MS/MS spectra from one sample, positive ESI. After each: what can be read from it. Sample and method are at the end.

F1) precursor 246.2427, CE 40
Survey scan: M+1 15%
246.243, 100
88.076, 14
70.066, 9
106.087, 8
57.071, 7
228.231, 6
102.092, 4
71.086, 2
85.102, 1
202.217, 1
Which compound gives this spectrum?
Ion formula C14H32NO2+; adduct and structure open. Estimated probability 1.00. Elutes at 4.1 min.
Peak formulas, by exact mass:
- m/z 246.243 precursor
- m/z 202.217 C12H28NO+ loss of C2H4O
- m/z 85.102 C6H13+
- m/z 71.086 C5H11+
- m/z 57.071 C4H9+

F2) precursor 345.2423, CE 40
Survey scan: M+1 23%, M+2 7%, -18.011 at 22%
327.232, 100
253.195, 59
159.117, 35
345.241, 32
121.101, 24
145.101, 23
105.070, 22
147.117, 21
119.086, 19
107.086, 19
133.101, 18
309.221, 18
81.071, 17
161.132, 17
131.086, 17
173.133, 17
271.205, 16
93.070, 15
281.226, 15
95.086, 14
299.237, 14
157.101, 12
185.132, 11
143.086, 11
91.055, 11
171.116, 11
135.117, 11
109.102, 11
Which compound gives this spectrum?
Ion formula C22H33O3+; adduct and structure open. Estimated probability 1.00. Elutes at 4.1 min.
Peak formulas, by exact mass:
- m/z 345.241 precursor
- m/z 327.232 C22H31O2+ loss of H2O
- m/z 299.237 C21H31O+ loss of CH2O2
- m/z 281.226 C21H29+ loss of CH2O2 + H2O
- m/z 173.133 C13H17+
- m/z 161.132 C12H17+
- m/z 159.117 C12H15+
- m/z 157.101 C12H13+
- m/z 147.117 C11H15+
- m/z 145.101 C11H13+
- m/z 143.086 C11H11+
- m/z 135.117 C10H15+
- m/z 133.101 C10H13+
- m/z 131.086 C10H11+
- m/z 121.101 C9H13+
- m/z 119.086 C9H11+
- m/z 109.102 C8H13+
- m/z 107.086 C8H11+
- m/z 105.070 C8H9+
- m/z 95.086 C7H11+
- m/z 93.070 C7H9+
- m/z 91.055 C7H7+
- m/z 81.071 C6H9+

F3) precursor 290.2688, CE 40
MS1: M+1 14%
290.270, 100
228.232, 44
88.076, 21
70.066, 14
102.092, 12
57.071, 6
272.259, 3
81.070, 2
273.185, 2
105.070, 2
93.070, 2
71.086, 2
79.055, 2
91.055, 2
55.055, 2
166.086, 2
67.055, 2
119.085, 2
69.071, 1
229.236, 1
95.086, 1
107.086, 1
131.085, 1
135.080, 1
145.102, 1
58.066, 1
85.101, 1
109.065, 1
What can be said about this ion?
Ion formula C16H36NO3+; adduct and structure open. Estimated probability 0.99. Elutes at 4.1 min.
Peak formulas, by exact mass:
- m/z 290.270 precursor
- m/z 272.259 C16H34NO2+ loss of H2O
- m/z 228.232 C14H30NO+ loss of C2H6O2
- m/z 105.070 C8H9+
- m/z 102.092 C5H12NO+
- m/z 93.070 C7H9+
- m/z 88.076 C4H10NO+
- m/z 81.070 C6H9+
- m/z 71.086 C5H11+
- m/z 70.066 C4H8N+
- m/z 57.071 C4H9+

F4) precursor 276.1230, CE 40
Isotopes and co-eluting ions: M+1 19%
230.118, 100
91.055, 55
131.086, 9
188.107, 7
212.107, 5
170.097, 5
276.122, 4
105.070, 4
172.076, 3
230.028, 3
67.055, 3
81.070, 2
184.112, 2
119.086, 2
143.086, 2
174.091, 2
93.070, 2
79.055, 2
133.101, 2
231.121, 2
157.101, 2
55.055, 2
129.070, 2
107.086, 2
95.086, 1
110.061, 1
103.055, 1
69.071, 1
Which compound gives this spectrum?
Ion formula C15H18NO4+; adduct and structure open. Estimated probability 0.99. Elutes at 4.1 min.
Peak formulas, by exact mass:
- m/z 276.122 precursor
- m/z 230.118 C14H16NO2+ loss of CH2O2
- m/z 212.107 C14H14NO+ loss of CH2O2 + H2O
- m/z 188.107 C12H14NO+ loss of C3H4O3
- m/z 170.097 C12H12N+
- m/z 131.086 C10H11+
- m/z 91.055 C7H7+

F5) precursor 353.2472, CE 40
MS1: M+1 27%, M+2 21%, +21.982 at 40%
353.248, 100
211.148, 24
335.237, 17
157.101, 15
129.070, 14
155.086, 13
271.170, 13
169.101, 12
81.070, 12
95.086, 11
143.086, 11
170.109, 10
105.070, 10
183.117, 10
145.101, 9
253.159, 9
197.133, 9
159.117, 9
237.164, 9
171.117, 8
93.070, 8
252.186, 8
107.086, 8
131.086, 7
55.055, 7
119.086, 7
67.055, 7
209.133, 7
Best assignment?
Ion formula C24H33O2+; adduct and structure open. Likely class: Steroids and steroid derivatives. Possibly formed in the source. Estimated probability 1.00. Elutes at 4.1 min.
Peak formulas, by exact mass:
- m/z 353.248 precursor
- m/z 335.237 C24H31O+ loss of H2O
- m/z 271.170 C18H23O2+ loss of C6H10
- m/z 253.159 C18H21O+
- m/z 237.164 C18H21+
- m/z 211.148 C16H19+
- m/z 209.133 C16H17+
- m/z 197.133 C15H17+
- m/z 183.117 C14H15+
- m/z 171.117 C13H15+
- m/z 170.109 C13H14+•
- m/z 169.101 C13H13+
- m/z 159.117 C12H15+
- m/z 157.101 C12H13+
- m/z 155.086 C12H11+
- m/z 145.101 C11H13+
- m/z 143.086 C11H11+
- m/z 131.086 C10H11+
- m/z 129.070 C10H9+
- m/z 119.086 C9H11+
- m/z 107.086 C8H11+
- m/z 105.070 C8H9+
- m/z 95.086 C7H11+
- m/z 93.070 C7H9+
- m/z 81.070 C6H9+
- m/z 67.055 C5H7+
- m/z 55.055 C4H7+

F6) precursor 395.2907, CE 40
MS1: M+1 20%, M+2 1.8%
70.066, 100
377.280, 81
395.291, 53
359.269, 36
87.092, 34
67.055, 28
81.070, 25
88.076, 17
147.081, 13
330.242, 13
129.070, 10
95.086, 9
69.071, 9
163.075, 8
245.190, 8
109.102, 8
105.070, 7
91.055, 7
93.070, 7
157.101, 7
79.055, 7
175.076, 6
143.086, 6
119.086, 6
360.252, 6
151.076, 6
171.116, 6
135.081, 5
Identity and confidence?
Ion formula C22H39N2O4+; adduct and structure open. Estimated probability 0.99. Elutes at 4.2 min.
Peak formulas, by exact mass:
- m/z 395.291 precursor
- m/z 377.280 C22H37N2O3+ loss of H2O
- m/z 359.269 C22H35N2O2+ loss of 2 H2O
- m/z 245.190 C17H25O+
- m/z 175.076 C11H11O2+
- m/z 163.075 C10H11O2+
- m/z 157.101 C12H13+
- m/z 151.076 C9H11O2+
- m/z 147.081 C10H11O+
- m/z 143.086 C11H11+
- m/z 135.081 C9H11O+
- m/z 129.070 C10H9+
- m/z 119.086 C9H11+
- m/z 109.102 C8H13+
- m/z 105.070 C8H9+
- m/z 95.086 C7H11+
- m/z 93.070 C7H9+
- m/z 91.055 C7H7+
- m/z 88.076 C4H10NO+
- m/z 87.092 C4H11N2+
- m/z 81.070 C6H9+
- m/z 79.055 C6H7+
- m/z 70.066 C4H8N+
- m/z 69.071 C5H9+
- m/z 67.055 C5H7+

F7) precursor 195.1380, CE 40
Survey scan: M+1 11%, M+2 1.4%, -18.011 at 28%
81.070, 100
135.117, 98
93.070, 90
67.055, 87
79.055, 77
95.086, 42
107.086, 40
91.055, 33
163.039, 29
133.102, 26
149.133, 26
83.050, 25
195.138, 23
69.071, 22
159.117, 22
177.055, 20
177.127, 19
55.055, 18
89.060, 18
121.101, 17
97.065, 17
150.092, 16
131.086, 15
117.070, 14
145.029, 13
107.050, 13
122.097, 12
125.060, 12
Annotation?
Ion formula C12H19O2+; adduct and structure open. Estimated probability 1.00. Elutes at 4.2 min.
Peak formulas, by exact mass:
- m/z 195.138 precursor
- m/z 159.117 C12H15+ loss of 2 H2O
- m/z 149.133 C11H17+ loss of CH2O2
- m/z 135.117 C10H15+ loss of C2H4O2
- m/z 133.102 C10H13+ loss of C2H6O2
- m/z 131.086 C10H11+ loss of C2H8O2
- m/z 125.060 C7H9O2+ loss of C5H10
- m/z 121.101 C9H13+ loss of C3H6O2
- m/z 117.070 C9H9+ loss of C3H10O2
- m/z 107.086 C8H11+ loss of C4H8O2
- m/z 107.050 C7H7O+ loss of C5H12O
- m/z 97.065 C6H9O+ loss of C6H10O
- m/z 95.086 C7H11+
- m/z 93.070 C7H9+
- m/z 91.055 C7H7+
- m/z 83.050 C5H7O+
- m/z 81.070 C6H9+
- m/z 79.055 C6H7+
- m/z 69.071 C5H9+
- m/z 67.055 C5H7+
- m/z 55.055 C4H7+

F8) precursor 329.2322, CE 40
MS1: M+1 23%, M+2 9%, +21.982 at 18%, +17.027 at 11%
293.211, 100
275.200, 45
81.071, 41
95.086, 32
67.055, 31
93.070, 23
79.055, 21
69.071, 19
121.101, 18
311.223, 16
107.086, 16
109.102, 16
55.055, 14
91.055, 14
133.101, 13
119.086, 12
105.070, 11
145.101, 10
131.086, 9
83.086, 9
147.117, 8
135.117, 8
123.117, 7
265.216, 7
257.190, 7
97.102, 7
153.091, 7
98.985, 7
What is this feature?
Ion formula C18H33O5+; adduct and structure open. Estimated probability 1.00. Elutes at 4.2 min.
Peak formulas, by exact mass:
- m/z 311.223 C18H31O4+ loss of H2O
- m/z 293.211 C18H29O3+ loss of 2 H2O
- m/z 275.200 C18H27O2+ loss of 3 H2O
- m/z 265.216 C17H29O2+ loss of CH2O2 + H2O
- m/z 257.190 C18H25O+ loss of H8O4
- m/z 153.091 C9H13O2+
- m/z 147.117 C11H15+
- m/z 145.101 C11H13+
- m/z 135.117 C10H15+
- m/z 133.101 C10H13+
- m/z 131.086 C10H11+
- m/z 123.117 C9H15+
- m/z 121.101 C9H13+
- m/z 119.086 C9H11+
- m/z 109.102 C8H13+
- m/z 107.086 C8H11+
- m/z 105.070 C8H9+
- m/z 97.102 C7H13+
- m/z 95.086 C7H11+
- m/z 93.070 C7H9+
- m/z 91.055 C7H7+
- m/z 83.086 C6H11+
- m/z 81.071 C6H9+
- m/z 79.055 C6H7+
- m/z 69.071 C5H9+
- m/z 67.055 C5H7+
- m/z 55.055 C4H7+

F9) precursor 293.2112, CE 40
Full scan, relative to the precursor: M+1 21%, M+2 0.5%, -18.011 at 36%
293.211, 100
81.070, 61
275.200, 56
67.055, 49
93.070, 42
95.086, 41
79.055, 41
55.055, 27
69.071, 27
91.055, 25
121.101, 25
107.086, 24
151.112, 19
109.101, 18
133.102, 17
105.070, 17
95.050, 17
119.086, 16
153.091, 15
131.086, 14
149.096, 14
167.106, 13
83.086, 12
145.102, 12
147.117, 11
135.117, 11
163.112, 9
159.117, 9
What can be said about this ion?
Ion formula C18H29O3+; adduct and structure open. Estimated probability 1.00. Elutes at 4.2 min.
Peak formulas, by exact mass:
- m/z 293.211 precursor
- m/z 275.200 C18H27O2+ loss of H2O
- m/z 167.106 C10H15O2+
- m/z 163.112 C11H15O+
- m/z 159.117 C12H15+
- m/z 153.091 C9H13O2+
- m/z 151.112 C10H15O+
- m/z 149.096 C10H13O+
- m/z 147.117 C11H15+
- m/z 145.102 C11H13+
- m/z 135.117 C10H15+
- m/z 133.102 C10H13+
- m/z 131.086 C10H11+
- m/z 121.101 C9H13+
- m/z 119.086 C9H11+
- m/z 109.101 C8H13+
- m/z 107.086 C8H11+
- m/z 105.070 C8H9+
- m/z 95.086 C7H11+
- m/z 95.050 C6H7O+
- m/z 93.070 C7H9+
- m/z 91.055 C7H7+
- m/z 83.086 C6H11+
- m/z 81.070 C6H9+
- m/z 79.055 C6H7+
- m/z 69.071 C5H9+
- m/z 67.055 C5H7+
- m/z 55.055 C4H7+

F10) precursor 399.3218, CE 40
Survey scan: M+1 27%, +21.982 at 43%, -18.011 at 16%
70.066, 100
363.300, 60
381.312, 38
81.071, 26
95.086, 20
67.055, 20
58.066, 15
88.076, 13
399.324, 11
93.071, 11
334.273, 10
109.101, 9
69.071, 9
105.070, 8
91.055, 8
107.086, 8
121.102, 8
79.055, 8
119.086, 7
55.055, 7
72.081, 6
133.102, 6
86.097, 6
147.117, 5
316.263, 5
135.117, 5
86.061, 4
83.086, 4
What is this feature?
Ion C22H43N2O4+, likely [M+H]+ of C22H42N2O4; structure open. Estimated probability 0.93. Elutes at 4.2 min.
Peak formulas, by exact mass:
- m/z 399.324 precursor
- m/z 381.312 C22H41N2O3+ loss of H2O
- m/z 147.117 C11H15+
- m/z 135.117 C10H15+
- m/z 133.102 C10H13+
- m/z 121.102 C9H13+
- m/z 119.086 C9H11+
- m/z 109.101 C8H13+
- m/z 107.086 C8H11+
- m/z 105.070 C8H9+
- m/z 95.086 C7H11+
- m/z 93.071 C7H9+
- m/z 91.055 C7H7+
- m/z 88.076 C4H10NO+
- m/z 86.097 C5H12N+
- m/z 86.061 C4H8NO+
- m/z 81.071 C6H9+
- m/z 79.055 C6H7+
- m/z 72.081 C4H10N+
- m/z 70.066 C4H8N+
- m/z 69.071 C5H9+
- m/z 67.055 C5H7+
- m/z 58.066 C3H8N+
- m/z 55.055 C4H7+

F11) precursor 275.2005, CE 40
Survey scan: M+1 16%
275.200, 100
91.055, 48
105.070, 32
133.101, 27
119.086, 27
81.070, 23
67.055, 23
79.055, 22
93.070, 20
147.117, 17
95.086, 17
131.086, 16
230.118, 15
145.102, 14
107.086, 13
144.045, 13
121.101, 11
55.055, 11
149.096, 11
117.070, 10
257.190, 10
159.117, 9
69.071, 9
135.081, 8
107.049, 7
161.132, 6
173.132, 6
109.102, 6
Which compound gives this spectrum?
Ion formula C18H27O2+; adduct and structure open. Likely class: Fatty Acyls. Possibly formed in the source. Estimated probability 1.00. Elutes at 4.2 min.
Peak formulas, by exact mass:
- m/z 275.200 precursor
- m/z 257.190 C18H25O+ loss of H2O
- m/z 173.132 C13H17+
- m/z 161.132 C12H17+
- m/z 159.117 C12H15+
- m/z 149.096 C10H13O+
- m/z 147.117 C11H15+
- m/z 145.102 C11H13+
- m/z 135.081 C9H11O+
- m/z 133.101 C10H13+
- m/z 131.086 C10H11+
- m/z 121.101 C9H13+
- m/z 119.086 C9H11+
- m/z 117.070 C9H9+
- m/z 109.102 C8H13+
- m/z 107.086 C8H11+
- m/z 107.049 C7H7O+
- m/z 105.070 C8H9+
- m/z 95.086 C7H11+
- m/z 93.070 C7H9+
- m/z 91.055 C7H7+
- m/z 81.070 C6H9+
- m/z 79.055 C6H7+
- m/z 69.071 C5H9+
- m/z 67.055 C5H7+
- m/z 55.055 C4H7+

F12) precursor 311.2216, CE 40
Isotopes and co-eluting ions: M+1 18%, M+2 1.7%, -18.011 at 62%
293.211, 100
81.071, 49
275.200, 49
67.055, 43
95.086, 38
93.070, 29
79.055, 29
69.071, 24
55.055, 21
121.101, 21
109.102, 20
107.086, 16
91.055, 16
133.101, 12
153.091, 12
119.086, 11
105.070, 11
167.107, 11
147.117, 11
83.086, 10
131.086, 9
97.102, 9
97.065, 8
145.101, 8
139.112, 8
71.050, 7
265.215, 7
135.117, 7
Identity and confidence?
Ion formula C18H31O4+; adduct and structure open. Estimated probability 1.00. Elutes at 4.2 min.
Peak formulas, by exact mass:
- m/z 293.211 C18H29O3+ loss of H2O
- m/z 275.200 C18H27O2+ loss of 2 H2O
- m/z 167.107 C10H15O2+
- m/z 153.091 C9H13O2+
- m/z 147.117 C11H15+
- m/z 145.101 C11H13+
- m/z 139.112 C9H15O+
- m/z 135.117 C10H15+
- m/z 133.101 C10H13+
- m/z 131.086 C10H11+
- m/z 121.101 C9H13+
- m/z 119.086 C9H11+
- m/z 109.102 C8H13+
- m/z 107.086 C8H11+
- m/z 105.070 C8H9+
- m/z 97.102 C7H13+
- m/z 97.065 C6H9O+
- m/z 95.086 C7H11+
- m/z 93.070 C7H9+
- m/z 91.055 C7H7+
- m/z 83.086 C6H11+
- m/z 81.071 C6H9+
- m/z 79.055 C6H7+
- m/z 71.050 C4H7O+
- m/z 69.071 C5H9+
- m/z 67.055 C5H7+
- m/z 55.055 C4H7+

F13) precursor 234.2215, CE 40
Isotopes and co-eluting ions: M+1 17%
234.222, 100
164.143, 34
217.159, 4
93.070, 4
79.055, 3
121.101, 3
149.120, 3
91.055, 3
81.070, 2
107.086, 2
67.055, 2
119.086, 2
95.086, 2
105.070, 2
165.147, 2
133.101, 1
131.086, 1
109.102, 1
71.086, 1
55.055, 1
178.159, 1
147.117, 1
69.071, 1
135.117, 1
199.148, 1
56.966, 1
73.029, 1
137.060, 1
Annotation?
Ion formula C16H28N+; adduct and structure open. Estimated probability 0.95. Elutes at 4.2 min.
Peak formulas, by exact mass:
- m/z 234.222 precursor
- m/z 164.143 C11H18N+ loss of C5H10
- m/z 133.101 C10H13+
- m/z 121.101 C9H13+
- m/z 119.086 C9H11+
- m/z 107.086 C8H11+
- m/z 105.070 C8H9+
- m/z 95.086 C7H11+
- m/z 93.070 C7H9+
- m/z 91.055 C7H7+
- m/z 81.070 C6H9+
- m/z 79.055 C6H7+
- m/z 67.055 C5H7+

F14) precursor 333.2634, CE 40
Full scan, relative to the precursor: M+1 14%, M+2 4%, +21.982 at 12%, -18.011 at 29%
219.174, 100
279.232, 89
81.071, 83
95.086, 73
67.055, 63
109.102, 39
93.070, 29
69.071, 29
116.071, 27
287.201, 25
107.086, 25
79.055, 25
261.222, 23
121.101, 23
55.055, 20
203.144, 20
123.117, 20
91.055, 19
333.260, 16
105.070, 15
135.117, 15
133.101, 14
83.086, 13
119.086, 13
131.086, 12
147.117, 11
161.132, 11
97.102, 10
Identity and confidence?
Ion C18H37O5+, likely [M+H]+ of C18H36O5; structure open. Likely class: Fatty Acyls. Estimated probability 0.95. Elutes at 4.3 min.
Peak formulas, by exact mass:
- m/z 279.232 C18H31O2+ loss of 3 H2O
- m/z 261.222 C18H29O+ loss of H8O4
- m/z 219.174 C15H23O+
- m/z 147.117 C11H15+
- m/z 135.117 C10H15+
- m/z 133.101 C10H13+
- m/z 131.086 C10H11+
- m/z 123.117 C9H15+
- m/z 121.101 C9H13+
- m/z 119.086 C9H11+
- m/z 109.102 C8H13+
- m/z 107.086 C8H11+
- m/z 105.070 C8H9+
- m/z 97.102 C7H13+
- m/z 95.086 C7H11+
- m/z 93.070 C7H9+
- m/z 91.055 C7H7+
- m/z 83.086 C6H11+
- m/z 81.071 C6H9+
- m/z 79.055 C6H7+
- m/z 69.071 C5H9+
- m/z 67.055 C5H7+
- m/z 55.055 C4H7+
Possible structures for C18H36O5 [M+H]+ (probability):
- 5% CCCCCC(O)C(O)CC(O)CCCCCCCCC(=O)O (in silico)
- 4% 9,10,13-trihydroxystearic acid, CCCCCC(O)CCC(O)C(O)CCCCCCCC(=O)O
- 3% 9,12,13-trihydroxyoctadecanoic acid, CCCCCC(O)C(O)CCC(O)CCCCCCCC(=O)O (in silico)
- 88% none of these

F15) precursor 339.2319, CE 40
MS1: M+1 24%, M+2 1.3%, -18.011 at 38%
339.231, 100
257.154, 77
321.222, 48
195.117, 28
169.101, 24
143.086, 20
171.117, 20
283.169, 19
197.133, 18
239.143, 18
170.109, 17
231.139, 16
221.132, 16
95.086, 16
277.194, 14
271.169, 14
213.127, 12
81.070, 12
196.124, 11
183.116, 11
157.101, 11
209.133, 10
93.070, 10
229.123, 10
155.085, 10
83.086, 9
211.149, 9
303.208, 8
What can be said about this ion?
Best ion formula, uncertain: C23H31O2+. Estimated probability 0.81. Elutes at 4.3 min.
Peak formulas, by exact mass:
- m/z 339.231 precursor
- m/z 321.222 C23H29O+ loss of H2O
- m/z 283.169 C19H23O2+ loss of C4H8
- m/z 271.169 C18H23O2+ loss of C5H8
- m/z 257.154 C17H21O2+ loss of C6H10
- m/z 231.139 C15H19O2+
- m/z 229.123 C15H17O2+
- m/z 221.132 C17H17+
- m/z 211.149 C16H19+
- m/z 209.133 C16H17+
- m/z 197.133 C15H17+
- m/z 195.117 C15H15+
- m/z 171.117 C13H15+
- m/z 169.101 C13H13+
- m/z 157.101 C12H13+
- m/z 155.085 C12H11+
- m/z 143.086 C11H11+
- m/z 95.086 C7H11+
- m/z 93.070 C7H9+
- m/z 83.086 C6H11+
- m/z 81.070 C6H9+

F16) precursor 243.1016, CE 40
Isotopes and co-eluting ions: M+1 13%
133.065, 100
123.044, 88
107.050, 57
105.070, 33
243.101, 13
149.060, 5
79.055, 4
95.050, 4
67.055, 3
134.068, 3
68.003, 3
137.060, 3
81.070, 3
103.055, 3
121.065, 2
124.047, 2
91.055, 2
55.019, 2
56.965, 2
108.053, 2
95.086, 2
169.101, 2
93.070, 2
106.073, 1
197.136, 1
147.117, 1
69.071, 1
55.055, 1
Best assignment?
[M+H]+, C15H14O3, C1c2ccc(O)cc2OCC1c1ccc(O)cc1, Equol [level 2]. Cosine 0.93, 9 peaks. Elutes at 4.3 min.
Peak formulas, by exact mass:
- m/z 243.101 precursor
- m/z 149.060 C9H9O2+ (*C1COc2cc(O)ccc2C1)
- m/z 137.060 C8H9O2+
- m/z 133.065 C9H9O+
- m/z 123.044 C7H7O2+
- m/z 121.065 C8H9O+
- m/z 107.050 C7H7O+ hydroxybenzyl
- m/z 105.070 C8H9+
- m/z 103.055 C8H7+
- m/z 95.050 C6H7O+ (*c1ccc(O)cc1)
- m/z 79.055 C6H7+

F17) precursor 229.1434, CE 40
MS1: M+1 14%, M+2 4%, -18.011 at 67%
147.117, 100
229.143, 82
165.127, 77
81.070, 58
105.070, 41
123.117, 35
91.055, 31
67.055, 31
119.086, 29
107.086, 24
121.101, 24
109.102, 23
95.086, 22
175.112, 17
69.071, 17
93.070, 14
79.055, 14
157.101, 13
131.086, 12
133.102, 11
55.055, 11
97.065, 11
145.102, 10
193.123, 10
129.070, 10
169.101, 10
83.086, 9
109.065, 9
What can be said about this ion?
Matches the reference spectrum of FA 12:2;O2: C12H20O4, ion [M+H]+. Elutes at 4.3 min.
Peak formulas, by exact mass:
- m/z 229.143 precursor
- m/z 193.123 C12H17O2+ loss of 2 H2O
- m/z 175.112 C12H15O+ loss of 3 H2O
- m/z 165.127 C11H17O+ loss of CH2O2 + H2O
- m/z 157.101 C12H13+ loss of H8O4
- m/z 147.117 C11H15+ loss of CH6O4
- m/z 133.102 C10H13+ loss of C2H8O4
- m/z 129.070 C10H9+
- m/z 123.117 C9H15+
- m/z 121.101 C9H13+
- m/z 119.086 C9H11+
- m/z 109.102 C8H13+
- m/z 109.065 C7H9O+
- m/z 107.086 C8H11+
- m/z 105.070 C8H9+
- m/z 97.065 C6H9O+
- m/z 95.086 C7H11+
- m/z 93.070 C7H9+
- m/z 91.055 C7H7+
- m/z 83.086 C6H11+
- m/z 81.070 C6H9+
- m/z 79.055 C6H7+
- m/z 69.071 C5H9+
- m/z 67.055 C5H7+
- m/z 55.055 C4H7+

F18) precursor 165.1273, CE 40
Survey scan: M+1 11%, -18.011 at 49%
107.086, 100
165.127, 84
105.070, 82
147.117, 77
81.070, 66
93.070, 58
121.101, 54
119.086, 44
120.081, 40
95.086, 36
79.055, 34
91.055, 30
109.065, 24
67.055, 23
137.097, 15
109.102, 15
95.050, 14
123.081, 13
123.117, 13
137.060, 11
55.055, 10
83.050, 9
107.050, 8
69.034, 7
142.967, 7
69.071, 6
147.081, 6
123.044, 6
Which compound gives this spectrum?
Formula only (level 4): ion C11H17O+; adduct uncertain. May be an in-source fragment of F17. Elutes at 4.3 min.
Peak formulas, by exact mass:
- m/z 165.127 precursor
- m/z 147.117 C11H15+ loss of H2O
- m/z 137.097 C9H13O+ loss of C2H4
- m/z 123.117 C9H15+ loss of C2H2O
- m/z 123.081 C8H11O+ loss of C3H6
- m/z 121.101 C9H13+ loss of C2H4O
- m/z 119.086 C9H11+ loss of C2H6O
- m/z 109.102 C8H13+ loss of C3H4O
- m/z 109.065 C7H9O+ loss of C4H8
- m/z 107.086 C8H11+ loss of C3H6O
- m/z 107.050 C7H7O+ loss of C4H10
- m/z 105.070 C8H9+ loss of C3H8O
- m/z 95.086 C7H11+ loss of C4H6O
- m/z 95.050 C6H7O+ loss of C5H10
- m/z 93.070 C7H9+ loss of C4H8O
- m/z 91.055 C7H7+ loss of C4H10O
- m/z 83.050 C5H7O+ loss of C6H10
- m/z 81.070 C6H9+ loss of C5H8O
- m/z 79.055 C6H7+ loss of C5H10O
- m/z 69.071 C5H9+ loss of C6H8O
- m/z 69.034 C4H5O+ loss of C7H12
- m/z 67.055 C5H7+ loss of C6H10O
- m/z 55.055 C4H7+

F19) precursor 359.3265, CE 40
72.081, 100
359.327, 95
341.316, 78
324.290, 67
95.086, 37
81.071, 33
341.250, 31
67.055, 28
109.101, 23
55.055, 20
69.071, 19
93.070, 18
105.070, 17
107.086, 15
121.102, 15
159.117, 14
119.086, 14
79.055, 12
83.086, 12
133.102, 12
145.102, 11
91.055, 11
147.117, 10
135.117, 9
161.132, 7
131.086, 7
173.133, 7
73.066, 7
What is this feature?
Ion C20H43N2O3+, likely [M+H]+ of C20H42N2O3; structure open. Estimated probability 0.92. Elutes at 4.3 min.
Peak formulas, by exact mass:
- m/z 359.327 precursor
- m/z 341.316 C20H41N2O2+ loss of H2O
- m/z 324.290 C20H38NO2+ loss of H2O + NH3
- m/z 173.133 C13H17+
- m/z 161.132 C12H17+
- m/z 159.117 C12H15+
- m/z 147.117 C11H15+
- m/z 145.102 C11H13+
- m/z 135.117 C10H15+
- m/z 133.102 C10H13+
- m/z 131.086 C10H11+
- m/z 121.102 C9H13+
- m/z 119.086 C9H11+
- m/z 109.101 C8H13+
- m/z 107.086 C8H11+
- m/z 105.070 C8H9+
- m/z 95.086 C7H11+
- m/z 93.070 C7H9+
- m/z 91.055 C7H7+
- m/z 83.086 C6H11+
- m/z 81.071 C6H9+
- m/z 79.055 C6H7+
- m/z 73.066 C4H9O+
- m/z 72.081 C4H10N+
- m/z 69.071 C5H9+
- m/z 67.055 C5H7+
- m/z 55.055 C4H7+
Possible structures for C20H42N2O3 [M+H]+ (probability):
- 9% NCCCCNC(=O)CCCCCCCCC(O)CCCCCCO (in silico)
- 7% NCCCCNC(=O)CCCCCCCC(O)CCCCCCCO (in silico)
- 84% none of these

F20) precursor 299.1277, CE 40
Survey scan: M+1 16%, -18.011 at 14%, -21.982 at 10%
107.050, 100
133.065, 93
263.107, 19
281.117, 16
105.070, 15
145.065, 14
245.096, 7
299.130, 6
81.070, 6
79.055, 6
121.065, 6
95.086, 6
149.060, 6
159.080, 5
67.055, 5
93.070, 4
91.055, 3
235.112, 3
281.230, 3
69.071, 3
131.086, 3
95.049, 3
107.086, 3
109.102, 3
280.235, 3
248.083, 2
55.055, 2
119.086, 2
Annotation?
Neutral formula C18H18O4 ([M+H]+); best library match Enterolactone, SMILES O=C1OCC(Cc2cccc(O)c2)C1Cc1cccc(O)c1. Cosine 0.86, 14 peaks. Elutes at 4.3 min.
Peak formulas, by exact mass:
- m/z 299.130 precursor
- m/z 281.117 C18H17O3+ loss of H2O
- m/z 263.107 C18H15O2+ loss of 2 H2O
- m/z 245.096 C18H13O+ loss of 3 H2O
- m/z 235.112 C17H15O+ loss of CH2O2 + H2O
- m/z 159.080 C11H11O+
- m/z 149.060 C9H9O2+
- m/z 145.065 C10H9O+
- m/z 133.065 C9H9O+
- m/z 121.065 C8H9O+
- m/z 107.050 C7H7O+ (*Cc1cccc(O)c1)
- m/z 105.070 C8H9+
- m/z 79.055 C6H7+

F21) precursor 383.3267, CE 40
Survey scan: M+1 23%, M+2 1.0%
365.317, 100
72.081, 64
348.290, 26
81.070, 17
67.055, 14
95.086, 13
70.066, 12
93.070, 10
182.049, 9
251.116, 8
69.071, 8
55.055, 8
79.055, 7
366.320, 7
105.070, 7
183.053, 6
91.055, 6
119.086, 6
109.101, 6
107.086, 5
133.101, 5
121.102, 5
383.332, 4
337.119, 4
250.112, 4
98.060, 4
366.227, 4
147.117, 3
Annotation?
Ion C22H43N2O3+, likely [M+H]+ of C22H42N2O3; structure open. Estimated probability 0.97. Elutes at 4.4 min.
Peak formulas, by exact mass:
- m/z 383.332 precursor
- m/z 365.317 C22H41N2O2+ loss of H2O
- m/z 348.290 C22H38NO2+ loss of H2O + NH3
- m/z 133.101 C10H13+
- m/z 121.102 C9H13+
- m/z 119.086 C9H11+
- m/z 109.101 C8H13+
- m/z 107.086 C8H11+
- m/z 105.070 C8H9+
- m/z 95.086 C7H11+
- m/z 93.070 C7H9+
- m/z 91.055 C7H7+
- m/z 81.070 C6H9+
- m/z 79.055 C6H7+
- m/z 72.081 C4H10N+
- m/z 70.066 C4H8N+
- m/z 69.071 C5H9+
- m/z 67.055 C5H7+
- m/z 55.055 C4H7+

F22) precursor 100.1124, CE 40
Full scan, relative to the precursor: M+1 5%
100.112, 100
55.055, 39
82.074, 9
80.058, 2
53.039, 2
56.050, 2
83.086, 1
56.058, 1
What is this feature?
Ion formula C6H14N+; adduct and structure open. Estimated probability 1.00. Elutes at 4.4 min.
Peak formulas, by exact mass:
- m/z 100.112 precursor
- m/z 55.055 C4H7+ loss of C2H7N
- m/z 53.039 C4H5+ loss of C2H9N

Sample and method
Organism or sample type: Mus musculus
Instrument: ABI Sciex 5600 TripleTOF
Treatment: ovariectomy plus saline injection
Material: Feces
Sample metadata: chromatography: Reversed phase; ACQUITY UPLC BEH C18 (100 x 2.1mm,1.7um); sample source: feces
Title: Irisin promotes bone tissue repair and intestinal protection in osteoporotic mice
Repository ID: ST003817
